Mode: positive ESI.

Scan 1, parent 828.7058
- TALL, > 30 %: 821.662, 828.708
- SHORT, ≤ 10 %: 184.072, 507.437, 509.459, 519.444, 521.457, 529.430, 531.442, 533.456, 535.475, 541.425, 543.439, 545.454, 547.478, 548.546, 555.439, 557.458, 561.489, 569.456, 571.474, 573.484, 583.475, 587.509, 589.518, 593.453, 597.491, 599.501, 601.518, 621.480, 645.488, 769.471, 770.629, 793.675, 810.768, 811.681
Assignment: Lipid: TG 49:5 (C52H90O6, [M+NH4]+). Only the total of carbons and double bonds is known. RT = 580 s.
Fragment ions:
  507.437 C32H59O4+
  531.442 C34H59O4+
  533.456 C34H61O4+
  541.425 C35H57O4+
  545.454 C35H61O4+
  557.458 C36H61O4+
  561.489 C36H65O4+
  569.456 C37H61O4+
  571.474 C37H63O4+
  573.484 C37H65O4+
  583.475 C38H63O4+
  599.501 C39H67O4+
  601.518 C39H69O4+
  770.629 C48H84NO6+ (loss of C4H10)
  793.675 C52H89O5+ (loss of H2O + NH3)
  811.681 C52H91O6+ (loss of NH3)
  828.708 C52H94NO6+ (precursor)

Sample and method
Organism: Homo sapiens
Preparation in this study: Serum lipid extraction.
Method: LC-QTOF positive mode
Clinical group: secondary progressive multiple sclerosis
Material: serum
Title: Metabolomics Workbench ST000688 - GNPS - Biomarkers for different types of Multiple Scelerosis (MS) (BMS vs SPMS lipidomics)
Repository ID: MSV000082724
